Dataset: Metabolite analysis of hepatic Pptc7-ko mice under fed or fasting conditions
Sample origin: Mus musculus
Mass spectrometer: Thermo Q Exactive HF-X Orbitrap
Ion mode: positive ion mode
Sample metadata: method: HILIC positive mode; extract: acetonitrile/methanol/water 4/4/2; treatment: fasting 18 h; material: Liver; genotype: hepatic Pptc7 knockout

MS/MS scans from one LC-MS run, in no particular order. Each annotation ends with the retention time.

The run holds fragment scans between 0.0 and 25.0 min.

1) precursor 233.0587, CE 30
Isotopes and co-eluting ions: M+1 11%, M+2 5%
58.9957 (5) [C2H3S+],
76.0222 (100) [C2H6NS+],
83.0609 (4),
84.0449 (11) [C4H6NO+],
129.0659 (4) [C5H9N2O2+],
130.0499 (27) [C5H8NO3+],
141.0480 (3),
142.0320 (3),
146.0269 (4),
170.0268 (9) [C7H8NO2S+ loss of CH5NO2],
187.0534 (26) [C7H11N2O2S+ loss of CH2O2],
188.0374 (1),
215.0482 (3),
216.0323 (6) [C8H10NO4S+ loss of NH3],
233.0589 (36) [precursor]
Result: Ion formula C8H13N2O4S+; adduct and structure open. Class: Carboxylic acids and derivatives. Retention time: 642 s.
Possible structures (probability): gamma-Glutamylcysteine, NC(CCC(=O)NC(CS)C(=O)O)C(=O)O as [M+H-H2O]+, p=0.30; PyroGlu-Cys, O=C1CCC(C(=O)NC(CS)C(=O)O)N1 as [M+H]+, p=0.05; not listed, p=0.65

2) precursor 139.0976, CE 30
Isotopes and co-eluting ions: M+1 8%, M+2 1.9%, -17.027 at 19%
54.0345 (1),
56.9654 (10),
70.0656 (2),
75.0262 (1),
81.0453 (94) [C4H5N2+ loss of C2H6N2],
97.9917 (3),
98.0968 (6),
98.9759 (2),
111.0918 (5),
121.0001 (1),
122.0714 (85) [C6H8N3+ loss of NH3],
122.0969 (2),
139.0977 (100) [precursor]
Result: Ion formula C6H11N4+; adduct and structure open. Class: Diazines. Retention time: 515 s.

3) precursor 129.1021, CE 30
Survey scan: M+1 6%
55.9048 (1),
56.0137 (2) [C2H2NO+ loss of C4H11N],
58.0658 (32) [C3H8N+ loss of C3H5NO],
59.0610 (10) [C2H7N2+ loss of C4H6O],
68.0500 (1) [C4H6N+ loss of C2H7NO],
70.0657 (1),
71.0497 (5) [C4H7O+ loss of C2H6N2],
71.0609 (2) [C3H7N2+ loss of C3H6O],
71.0735 (1),
83.0608 (2) [C4H7N2+ loss of C2H6O],
84.0449 (2) [C4H6NO+ loss of C2H7N],
84.0812 (12) [C5H10N+ loss of CH3NO],
86.0969 (21) [C5H12N+ loss of HNCO],
88.0762 (1) [C4H10NO+ loss of C2H3N],
88.9403 (1),
111.0919 (6) [C6H11N2+ loss of H2O],
112.0759 (1) [C6H10NO+ loss of NH3],
129.1022 (100) [precursor]
Result: Ion formula C6H13N2O+; adduct and structure open. Retention time: 521 s.

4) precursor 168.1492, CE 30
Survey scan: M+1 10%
125.1075 (70) [C7H13N2+ loss of C2H5N],
145.0355 (1),
151.1229 (11) [C9H15N2+ loss of NH3],
168.1495 (100) [precursor]
Result: C9H18N3+; most likely C9H17N3 as [M+H]+. No structure assigned. Retention time: 514 s.

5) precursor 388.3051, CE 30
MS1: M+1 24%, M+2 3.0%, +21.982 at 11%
60.0814 (13) [C3H10N+],
85.0289 (100) [C4H5O2+],
97.1015 (1),
103.0393 (5) [C4H7O3+],
109.1014 (1),
135.1166 (1),
144.1017 (5) [C7H14NO2+],
145.0494 (18) [C6H9O4+],
191.1791 (4),
209.1898 (4) [C14H25O+],
311.2210 (6) [C18H31O4+ loss of C3H11NO],
329.2313 (2),
388.3052 (64) [precursor]
Result: acylcarnitine; CAR 14:0;O; C21H41NO5; [M+H]+. The places of the oxygens and of any double bond are not determined. Retention time: 490 s.

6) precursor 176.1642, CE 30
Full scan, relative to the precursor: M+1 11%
57.0341 (3) [C3H5O+],
60.0814 (17) [C3H10N+],
99.0808 (20) [C6H11O+ loss of C3H11NO],
116.1070 (1),
117.0911 (1),
118.0863 (6) [C5H12NO2+ loss of C4H10],
176.1643 (100) [precursor]
Result: Ion formula C9H22NO2+; adduct and structure open. Retention time: 593 s.
Possible structures for C9H22NO2 [M]+ (probability): 5,6-dihydroxyhexyl(trimethyl)azanium, C[N+](C)(C)CCCCC(O)CO, p=0.07; CCC(O)CC(O)C[N+](C)(C)C (in silico), p=0.06; CCCC(O)C(O)C[N+](C)(C)C (in silico), p=0.03; not listed, p=0.84

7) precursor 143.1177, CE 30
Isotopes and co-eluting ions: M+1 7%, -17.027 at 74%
58.0658 (4) [C3H8N+ loss of C4H7NO],
67.9690 (2),
70.0655 (2),
82.9021 (2),
84.0812 (3),
98.0604 (13) [C5H8NO+ loss of C2H7N],
103.8644 (2),
126.0914 (100) [C7H12NO+ loss of NH3],
143.1177 (7) [precursor]
Result: Ion formula C7H15N2O+; adduct and structure open. Retention time: 544 s.

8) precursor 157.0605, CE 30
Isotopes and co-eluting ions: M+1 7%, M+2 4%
70.0657 (5) [C4H8N+ loss of C2HNO3],
83.0608 (2),
84.0813 (1),
111.0555 (100) [C5H7N2O+ loss of CH2O2],
116.0707 (8),
139.0501 (1),
140.1432 (2),
157.0607 (71) [precursor]
Result: C6H9N2O3+; most likely C6H8N2O3 as [M+H]+. No structure assigned. Retention time: 596 s.
Possible structures for C6H8N2O3 [M+H]+ (probability): O=C(O)C(O)Cc1c[nH]cn1, p=0.35; 2-(5-hydroxy-3-methylimidazol-4-yl)acetic acid, Cn1cnc(O)c1CC(=O)O, p=0.04; 2-hydroxy-2-(3-methylimidazol-4-yl)acetic acid, Cn1cncc1C(O)C(=O)O, p=0.04; not listed, p=0.57

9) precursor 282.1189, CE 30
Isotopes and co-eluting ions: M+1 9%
98.9757 (1),
104.9926 (8),
150.0773 (100) [C6H8N5+],
195.9891 (2),
213.9995 (1),
237.0157 (1),
240.9863 (1),
258.9972 (5),
277.0076 (2),
282.1192 (3) [precursor]
Result: Ion formula C11H16N5O4+; adduct and structure open. Class: Purine nucleosides. Retention time: 533 s.

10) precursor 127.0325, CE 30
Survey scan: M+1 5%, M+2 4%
67.0423 (3),
68.0501 (12) [C4H6N+ loss of CHNS],
69.0579 (17),
83.0609 (2) [C4H7N2+ loss of CS],
86.0063 (1) [C3H4NS+ loss of C2H3N],
93.0451 (1),
94.0529 (2) [C5H6N2+•],
95.0607 (1),
100.0219 (10) [C4H6NS+ loss of HCN],
110.0795 (1),
127.0325 (100) [precursor]
Result: Ion formula C5H7N2S+; adduct and structure open. Possibly formed in the source. Retention time: 636 s.

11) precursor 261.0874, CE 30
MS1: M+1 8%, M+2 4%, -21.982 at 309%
131.1178 (1) [C6H15N2O+ (piece *N1CCN(CCO)CC1)],
157.1333 (3) [C8H17N2O+ (piece *CCN1CCN(CCO)CC1)],
174.0192 (1) [C4H9NNaO3S+ loss of C4H9NO],
261.0876 (100) [precursor]
Result: C8H18N2O4S, seen as [M+Na]+; assigned to 4-(2-Hydroxyethyl)-1-piperazineethanesulfonic acid, O=S(=O)(O)CCN1CCN(CCO)CC1. Class: Diazinanes. Retention time: 600 s.
Possible structures for C8H18N2O4S [M+Na]+ (probability): 4-(2-Hydroxyethyl)-1-piperazineethanesulfonic acid, O=S(=O)(O)CCN1CCN(CCO)CC1, p=0.96; not listed, p=0.04

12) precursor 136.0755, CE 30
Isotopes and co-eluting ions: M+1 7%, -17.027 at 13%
53.0058 (1),
55.0492 (1),
61.0032 (1),
66.9796 (1),
72.0813 (6),
90.0917 (3),
91.0546 (100) [C7H7+ loss of CH3NO],
91.0950 (1),
92.0958 (3),
94.0401 (2),
101.9300 (1),
107.0493 (2),
109.0651 (5) [C7H9O+ loss of HCN],
118.0652 (5) [C8H8N+ loss of H2O],
119.0492 (64) [C8H7O+ loss of NH3],
121.1017 (1),
126.9803 (2),
132.9039 (1),
136.0755 (91) [precursor]
Result: Ion formula C8H10NO+; adduct and structure open. Possibly formed in the source. Retention time: 564 s.

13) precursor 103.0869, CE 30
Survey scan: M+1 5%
58.0658 (1),
59.0610 (5) [C2H7N2+ loss of C2H4O],
62.0607 (59) [C2H8NO+ loss of C2H3N],
72.0814 (2),
73.0845 (1),
85.0765 (8) [C4H9N2+ loss of H2O],
86.0605 (7) [C4H8NO+ loss of NH3],
101.0027 (1),
103.0869 (100) [precursor]
Result: Ion formula C4H11N2O+; adduct and structure open. Class: Organonitrogen compounds. Retention time: 538 s.

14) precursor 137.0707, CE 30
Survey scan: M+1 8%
92.0498 (2) [C6H6N+ loss of CH3NO],
94.0655 (10) [C6H8N+ loss of HNCO],
96.0448 (1) [C5H6NO+ loss of C2H3N],
108.0447 (1) [C6H6NO+ loss of CH3N],
110.0602 (2) [C6H8NO+ loss of HCN],
137.0709 (100) [precursor]
Result: Ion formula C7H9N2O+; adduct and structure open. Class: Pyridines and derivatives. Retention time: 577 s.

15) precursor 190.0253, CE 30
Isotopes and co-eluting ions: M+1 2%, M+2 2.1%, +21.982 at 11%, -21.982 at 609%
107.9670 (5),
130.1226 (6),
148.0036 (14) [C2H7NNaO3S+ loss of CH2N2],
149.0231 (2),
166.9810 (3),
172.9989 (100) [C3H6N2NaO3S+ loss of NH3],
190.0254 (54) [precursor]
Result: C3H9N3NaO3S+; most likely C3H9N3O3S as [M+Na]+. No structure assigned. Class: Organic sulfonic acids and derivatives. Retention time: 594 s.
Possible structures for C3H9N3O3S [M+Na]+ (probability): 2-carbamimidamidoethanesulfonic acid, N=C(N)NCCS(=O)(=O)O, p=0.41; not listed, p=0.59

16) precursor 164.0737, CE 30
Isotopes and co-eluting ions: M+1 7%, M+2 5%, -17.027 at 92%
61.0113 (10) [C2H5S+],
87.0446 (12) [C4H7O2+ loss of C2H7NS],
101.0059 (2),
105.0371 (1),
118.0865 (4),
119.0163 (23) [C4H7O2S+ loss of C2H7N],
123.0554 (1),
147.0474 (100) [C6H11O2S+ loss of NH3],
160.0425 (1),
164.0735 (1) [precursor]
Result: Ion formula C6H14NO2S+; adduct and structure open. Class: Carboxylic acids and derivatives. Retention time: 601 s.

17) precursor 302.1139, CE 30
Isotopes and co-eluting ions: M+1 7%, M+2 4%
161.0958 (1),
189.0907 (1),
261.0876 (100) [C8H18N2NaO4S+ loss of C2H3N],
302.1144 (2) [precursor]
Result: Ion formula C10H21N3NaO4S+; adduct and structure open. This ion alone may not settle the call. Retention time: 598 s.
